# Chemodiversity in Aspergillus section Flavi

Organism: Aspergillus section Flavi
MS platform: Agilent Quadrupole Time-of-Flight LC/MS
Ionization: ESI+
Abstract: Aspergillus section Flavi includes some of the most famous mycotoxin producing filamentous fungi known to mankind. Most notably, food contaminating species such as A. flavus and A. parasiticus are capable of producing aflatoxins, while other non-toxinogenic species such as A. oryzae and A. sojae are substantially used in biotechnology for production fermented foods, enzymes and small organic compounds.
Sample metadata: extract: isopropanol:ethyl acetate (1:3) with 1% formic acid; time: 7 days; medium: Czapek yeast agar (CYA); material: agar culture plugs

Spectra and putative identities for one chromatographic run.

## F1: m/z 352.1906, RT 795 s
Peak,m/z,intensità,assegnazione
1,216.0656,100,C12H10NO3+
2,230.0813,14,C13H12NO3+
3,244.0961,7,C14H14NO3+
4,256.0959,5,C15H14NO3+
5,258.1128,8,C15H16NO3+
6,270.1115,7,C16H16NO3+
7,282.1133,4,C17H16NO3+
8,296.1262,7,C18H18NO3+
9,352.1912,99,C22H26NO3+ precursor
ID: The ion is C22H26NO3+.

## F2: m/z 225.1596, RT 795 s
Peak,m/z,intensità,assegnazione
1,68.0487,9,C4H6N+
2,84.0801,9,C5H10N+
3,97.0879,9,
4,141.9359,9,
5,150.0900,9,C9H12NO+
6,165.1022,42,C9H13N2O+
7,166.1097,18,C9H14N2O+•
8,179.1187,23,
9,180.1260,13,C10H16N2O+•
10,183.1101,15,
11,193.1325,88,C11H17N2O+
12,207.1470,21,
13,208.1561,36,C12H20N2O+•
14,225.1600,100,C12H21N2O2+ precursor
ID: The ion is C12H21N2O2+.

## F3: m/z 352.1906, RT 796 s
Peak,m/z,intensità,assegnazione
1,216.0654,98,C12H10NO3+
2,230.0811,13,C13H12NO3+
3,244.0963,10,C14H14NO3+
4,258.1115,5,C15H16NO3+
5,270.1124,8,C16H16NO3+
6,335.1895,5,
7,352.1907,100,C22H26NO3+ precursor
ID: The ion is C22H26NO3+.

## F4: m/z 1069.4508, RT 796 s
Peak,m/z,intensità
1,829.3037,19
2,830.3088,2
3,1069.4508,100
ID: Not annotated.

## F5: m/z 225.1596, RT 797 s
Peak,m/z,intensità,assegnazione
1,93.9746,8,
2,95.0597,11,C5H7N2+
3,123.0538,8,
4,137.0704,53,C7H9N2O+
5,137.1060,10,C8H13N2+
6,164.0939,8,
7,165.1018,14,C9H13N2O+
8,166.1083,22,
9,179.1173,43,C10H15N2O+
10,179.1498,12,
11,182.1033,16,
12,193.1331,100,C11H17N2O+
13,208.1569,9,
14,225.1603,71,C12H21N2O2+ precursor
ID: The ion is C12H21N2O2+. Class: Diazines.

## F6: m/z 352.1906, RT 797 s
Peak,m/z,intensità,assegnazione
1,216.0657,91,C12H10NO3+
2,230.0817,22,C13H12NO3+
3,242.0806,5,C14H12NO3+
4,244.0964,10,C14H14NO3+
5,256.0966,4,C15H14NO3+
6,258.1127,9,C15H16NO3+
7,270.1125,8,C16H16NO3+
8,272.1272,5,C16H18NO3+
9,278.1181,4,C18H16NO2+
10,296.1283,5,C18H18NO3+
11,352.1915,100,C22H26NO3+ precursor
ID: The ion is C22H26NO3+.

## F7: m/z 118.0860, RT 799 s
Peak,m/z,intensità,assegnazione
1,58.0647,100,C3H8N+
2,59.0723,76,
3,118.0862,25,C5H12NO2+ precursor
ID: The ion is C5H12NO2+. Class: Carboxylic acids and derivatives.

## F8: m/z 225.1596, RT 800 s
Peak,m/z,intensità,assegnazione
1,42.0347,6,C2H4N+
2,96.0804,10,C6H10N+
3,123.0538,11,
4,137.0706,50,C7H9N2O+
5,165.1008,11,C9H13N2O+
6,166.1093,13,C9H14N2O+•
7,179.1179,18,C10H15N2O+
8,179.1552,8,
9,180.1240,6,
10,182.1042,18,C9H14N2O2+•
11,193.1328,100,C11H17N2O+
12,207.1508,14,
13,208.1549,10,
14,225.1595,57,C12H21N2O2+ precursor
ID: The ion is C12H21N2O2+.

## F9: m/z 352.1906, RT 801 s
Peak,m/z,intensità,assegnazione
1,95.0854,6,C7H11+
2,200.0701,5,C12H10NO2+
3,216.0657,97,C12H10NO3+
4,230.0814,19,C13H12NO3+
5,242.0808,5,C14H12NO3+
6,244.0962,12,C14H14NO3+
7,256.0955,4,C15H14NO3+
8,258.1128,5,C15H16NO3+
9,270.1131,10,C16H16NO3+
10,272.1284,4,C16H18NO3+
11,296.1279,8,C18H18NO3+
12,352.1911,100,C22H26NO3+ precursor
ID: The ion is C22H26NO3+.

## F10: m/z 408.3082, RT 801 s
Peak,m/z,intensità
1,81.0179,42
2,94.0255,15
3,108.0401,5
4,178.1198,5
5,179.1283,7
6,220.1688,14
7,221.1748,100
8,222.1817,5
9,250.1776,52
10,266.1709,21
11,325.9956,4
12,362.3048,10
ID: No confident match or formula.

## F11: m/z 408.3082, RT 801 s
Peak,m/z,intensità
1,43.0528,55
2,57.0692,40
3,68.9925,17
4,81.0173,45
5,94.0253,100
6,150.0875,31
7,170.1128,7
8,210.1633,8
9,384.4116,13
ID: Unassigned.

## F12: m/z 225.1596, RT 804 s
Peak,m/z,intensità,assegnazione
1,41.0363,6,
2,43.0546,7,C3H7+
3,96.0799,9,C6H10N+
4,123.0534,10,
5,136.0604,6,
6,137.0701,45,C7H9N2O+
7,137.1092,6,
8,165.1010,19,C9H13N2O+
9,166.1110,10,
10,179.1178,40,C10H15N2O+
11,179.1530,18,C11H19N2+
12,193.1333,100,C11H17N2O+
13,208.1553,9,
14,225.1595,77,C12H21N2O2+ precursor
ID: The ion is C12H21N2O2+. Class: Diazines.

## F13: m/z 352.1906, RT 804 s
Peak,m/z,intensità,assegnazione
1,216.0659,100,C12H10NO3+
2,230.0817,15,C13H12NO3+
3,244.0965,6,C14H14NO3+
4,258.1123,6,C15H16NO3+
5,270.1127,8,C16H16NO3+
6,272.1283,5,C16H18NO3+
7,296.1280,7,C18H18NO3+
8,335.1878,5,
9,352.1910,92,C22H26NO3+ precursor
ID: The ion is C22H26NO3+.

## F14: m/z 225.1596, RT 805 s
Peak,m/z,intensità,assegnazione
1,68.0496,10,C4H6N+
2,95.0587,10,
3,96.0819,12,
4,123.0536,10,
5,137.0708,33,C7H9N2O+
6,141.0759,9,
7,151.0856,17,C8H11N2O+
8,153.0662,13,C7H9N2O2+
9,165.1008,26,C9H13N2O+
10,166.1120,10,
11,193.1335,100,C11H17N2O+
12,207.1492,9,C12H19N2O+
13,208.1570,27,C12H20N2O+•
14,225.1602,62,C12H21N2O2+ precursor
ID: The ion is C12H21N2O2+. Class: Diazines.

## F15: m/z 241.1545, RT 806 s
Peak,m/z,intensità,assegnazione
1,113.0349,2,C4H5N2O2+
2,127.0492,5,C5H7N2O2+
3,145.0635,2,C10H9O+
4,151.0878,5,
5,152.0939,3,C8H12N2O+•
6,169.0971,25,C8H13N2O2+
7,170.9957,1,
8,177.1384,2,C11H17N2+
9,182.0971,2,
10,195.1477,3,C11H19N2O+
11,223.1456,12,
12,241.1543,100,C12H21N2O3+ precursor
ID: C12H21N2O3+; most likely C12H20N2O3 as [M+H]+. No structure assigned. Class: Diazines.
Ranked candidates for C12H20N2O3 [M+H]+: CC(C)Cc1ncc(C(O)C(C)C)[n+]([O-])c1O 29%; CCC(C)(O)c1cnc(CC(C)C)c(=O)n1O 14%; other 57%

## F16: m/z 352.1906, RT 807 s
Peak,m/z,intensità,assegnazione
1,216.0654,89,C12H10NO3+
2,230.0811,22,C13H12NO3+
3,244.0961,11,C14H14NO3+
4,270.1125,7,C16H16NO3+
5,272.1275,4,C16H18NO3+
6,296.1267,8,C18H18NO3+
7,335.1863,4,
8,352.1907,100,C22H26NO3+ precursor
ID: The ion is C22H26NO3+.

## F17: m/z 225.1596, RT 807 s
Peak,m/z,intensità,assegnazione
1,79.0529,7,
2,96.0812,7,C6H10N+
3,97.0892,7,
4,137.0706,41,C7H9N2O+
5,151.0862,10,C8H11N2O+
6,165.1035,16,
7,166.1099,30,C9H14N2O+•
8,179.1169,8,C10H15N2O+
9,180.1236,8,
10,183.1142,10,
11,193.1334,100,C11H17N2O+
12,207.1487,28,C12H19N2O+
13,208.1557,15,C12H20N2O+•
14,225.1605,74,C12H21N2O2+ precursor
ID: The ion is C12H21N2O2+. Class: Diazines.

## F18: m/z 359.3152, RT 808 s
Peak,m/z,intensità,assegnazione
1,43.0532,13,
2,55.0535,10,C4H7+
3,57.0696,100,C4H9+
4,67.0543,13,C5H7+
5,69.0695,15,C5H9+
6,71.0847,70,C5H11+
7,81.0694,26,C6H9+
8,83.0850,8,C6H11+
9,85.1006,41,C6H13+
10,95.0850,70,C7H11+
11,97.1003,26,C7H13+
12,109.1003,21,C8H13+
13,123.1165,17,C9H15+
14,341.3039,16,C21H41O3+
ID: C21H42O4, seen as [M+H]+: MG 18:0.

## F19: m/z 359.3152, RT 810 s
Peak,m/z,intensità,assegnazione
1,57.0692,7,C4H9+
2,71.0847,10,C5H11+
3,81.0698,5,C6H9+
4,83.0854,6,C6H11+
5,85.1010,5,C6H13+
6,95.0853,9,C7H11+
7,97.1005,14,C7H13+
8,109.1015,5,C8H13+
9,111.1159,5,C8H15+
10,123.1161,7,C9H15+
11,137.1318,4,C10H17+
12,249.2587,6,
13,267.2685,27,C18H35O+
14,341.3050,100,C21H41O3+
ID: Tentative: MG 18:0 (C21H42O4, [M+H]+).

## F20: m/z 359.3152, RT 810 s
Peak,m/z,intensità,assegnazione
1,43.0535,11,
2,57.0329,13,C3H5O+
3,57.0694,100,C4H9+
4,67.0541,15,C5H7+
5,69.0696,20,C5H9+
6,71.0849,57,C5H11+
7,81.0696,29,C6H9+
8,83.0852,20,C6H11+
9,85.1009,37,C6H13+
10,95.0851,51,C7H11+
11,97.1006,34,C7H13+
12,109.1012,18,C8H13+
13,123.1152,14,
14,341.3057,21,C21H41O3+
ID: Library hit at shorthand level: MG 18:0 | C21H42O4 | [M+H]+.

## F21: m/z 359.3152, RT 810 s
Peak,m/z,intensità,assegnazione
1,41.0380,6,C3H5+
2,43.0532,75,C3H7+
3,53.0387,4,C4H5+
4,55.0540,11,C4H7+
5,57.0332,11,C3H5O+
6,57.0695,100,C4H9+
7,67.0538,19,C5H7+
8,69.0699,8,C5H9+
9,71.0850,30,C5H11+
10,81.0699,20,C6H9+
11,83.0853,7,C6H11+
12,85.1016,13,C6H13+
13,95.0851,16,C7H11+
14,109.1009,9,C8H13+
ID: C21H43O4+; most likely C21H42O4 as [M+H]+. No structure assigned. Class: Glycerolipids.

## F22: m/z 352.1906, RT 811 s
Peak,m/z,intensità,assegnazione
1,216.0656,84,C12H10NO3+
2,230.0811,24,C13H12NO3+
3,244.0962,10,C14H14NO3+
4,258.1127,8,C15H16NO3+
5,280.1337,5,C18H18NO2+
6,282.1132,6,C17H16NO3+
7,296.1273,6,C18H18NO3+
8,335.1900,4,
9,352.1913,100,C22H26NO3+ precursor
ID: The ion is C22H26NO3+.

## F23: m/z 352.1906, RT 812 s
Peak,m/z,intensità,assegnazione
1,200.0709,4,
2,216.0658,88,C12H10NO3+
3,230.0810,16,C13H12NO3+
4,244.0963,6,C14H14NO3+
5,256.0967,5,C15H14NO3+
6,270.1121,6,
7,279.1258,6,
8,296.1286,9,
9,306.1499,4,
10,352.1913,100,C22H26NO3+ precursor
ID: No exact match. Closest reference: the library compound, CC1CC(C)C2c3c(c(-c4ccc(O)cc4)c[nH]c3=O)OC(C)C2(C)C1 ([M+H]+ 354.2064), shifted by -2.0157 (-H2). That gives C22H25NO3 ([M+H]+). Treat the relationship as a lead only.

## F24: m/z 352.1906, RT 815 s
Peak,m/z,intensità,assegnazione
1,216.0654,95,C12H10NO3+
2,230.0801,15,C13H12NO3+
3,244.0971,6,C14H14NO3+
4,258.1121,7,C15H16NO3+
5,270.1130,7,C16H16NO3+
6,272.1272,5,C16H18NO3+
7,296.1272,4,C18H18NO3+
8,352.1910,100,C22H26NO3+ precursor
ID: The ion is C22H26NO3+.

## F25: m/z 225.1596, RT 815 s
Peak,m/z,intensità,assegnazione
1,42.0333,6,C2H4N+
2,96.0806,6,C6H10N+
3,123.0540,14,C6H7N2O+
4,137.0699,19,C7H9N2O+
5,151.0860,5,C8H11N2O+
6,160.1010,5,
7,165.1012,10,C9H13N2O+
8,166.1105,19,C9H14N2O+•
9,179.1169,12,C10H15N2O+
10,193.1328,100,C11H17N2O+
11,194.1354,6,
12,196.1191,5,
13,208.1555,16,C12H20N2O+•
14,225.1592,50,C12H21N2O2+ precursor
ID: The ion is C12H21N2O2+. Class: Diazines.

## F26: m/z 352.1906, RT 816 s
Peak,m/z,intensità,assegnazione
1,216.0654,100,C12H10NO3+
2,230.0808,17,C13H12NO3+
3,244.0966,5,C14H14NO3+
4,267.1232,4,
5,270.1123,8,C16H16NO3+
6,296.1282,9,C18H18NO3+
7,352.1910,90,C22H26NO3+ precursor
ID: The ion is C22H26NO3+.

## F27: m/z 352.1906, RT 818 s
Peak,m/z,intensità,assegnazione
1,81.0698,4,C6H9+
2,199.0629,5,
3,216.0658,92,C12H10NO3+
4,230.0809,15,C13H12NO3+
5,244.0969,9,C14H14NO3+
6,258.1129,7,C15H16NO3+
7,270.1138,7,
8,296.1281,6,C18H18NO3+
9,352.1912,100,C22H26NO3+ precursor
ID: The ion is C22H26NO3+.

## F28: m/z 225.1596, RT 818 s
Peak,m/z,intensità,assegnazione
1,57.0687,9,C4H9+
2,84.0785,7,
3,98.9455,7,
4,107.0727,7,
5,137.0706,35,C7H9N2O+
6,151.0876,7,
7,165.1023,31,C9H13N2O+
8,166.1095,29,C9H14N2O+•
9,179.1171,9,C10H15N2O+
10,193.1325,100,C11H17N2O+
11,196.1222,6,
12,207.1493,21,C12H19N2O+
13,208.1563,11,C12H20N2O+•
14,225.1599,80,C12H21N2O2+ precursor
ID: The ion is C12H21N2O2+. Class: Diazines.

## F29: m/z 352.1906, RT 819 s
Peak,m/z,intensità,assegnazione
1,95.0854,5,C7H11+
2,216.0652,100,C12H10NO3+
3,230.0804,20,C13H12NO3+
4,244.0964,10,C14H14NO3+
5,256.0964,5,C15H14NO3+
6,258.1114,6,C15H16NO3+
7,270.1123,9,C16H16NO3+
8,296.1272,7,C18H18NO3+
9,335.1870,4,
10,352.1910,96,C22H26NO3+ precursor
ID: The ion is C22H26NO3+.

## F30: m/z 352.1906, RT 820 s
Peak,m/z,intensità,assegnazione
1,199.0633,4,
2,216.0655,95,C12H10NO3+
3,230.0811,19,C13H12NO3+
4,244.0960,7,C14H14NO3+
5,270.1125,14,C16H16NO3+
6,282.1121,5,C17H16NO3+
7,296.1282,6,C18H18NO3+
8,352.1910,100,C22H26NO3+ precursor
ID: The ion is C22H26NO3+.

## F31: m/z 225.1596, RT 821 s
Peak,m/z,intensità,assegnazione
1,97.0868,15,
2,137.0706,66,C7H9N2O+
3,151.0871,18,C8H11N2O+
4,165.1021,34,C9H13N2O+
5,166.1091,20,C9H14N2O+•
6,175.1231,10,C11H15N2+
7,179.1177,33,C10H15N2O+
8,179.1560,10,
9,182.1083,11,
10,193.1337,100,C11H17N2O+
11,196.1202,11,C10H16N2O2+•
12,207.1482,21,C12H19N2O+
13,208.1553,18,C12H20N2O+•
14,225.1601,78,C12H21N2O2+ precursor
ID: The ion is C12H21N2O2+. Class: Diazines.

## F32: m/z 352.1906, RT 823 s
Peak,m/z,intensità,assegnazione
1,199.0624,4,
2,216.0655,88,C12H10NO3+
3,230.0815,13,C13H12NO3+
4,244.0968,10,C14H14NO3+
5,258.1111,5,C15H16NO3+
6,270.1124,8,C16H16NO3+
7,272.1289,4,C16H18NO3+
8,282.1127,7,C17H16NO3+
9,296.1280,5,C18H18NO3+
10,352.1909,100,C22H26NO3+ precursor
ID: The ion is C22H26NO3+.

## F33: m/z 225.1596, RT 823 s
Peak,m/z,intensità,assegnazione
1,43.0536,11,C3H7+
2,110.0582,10,
3,123.0546,28,C6H7N2O+
4,137.0696,29,C7H9N2O+
5,151.1234,13,C9H15N2+
6,165.1024,62,C9H13N2O+
7,166.1111,19,
8,179.1177,24,C10H15N2O+
9,182.1047,14,C9H14N2O2+•
10,183.1123,35,C9H15N2O2+
11,193.1332,100,C11H17N2O+
12,207.1499,31,C12H19N2O+
13,208.1571,18,C12H20N2O+•
14,225.1581,64,C12H21N2O2+ precursor
ID: The ion is C12H21N2O2+.
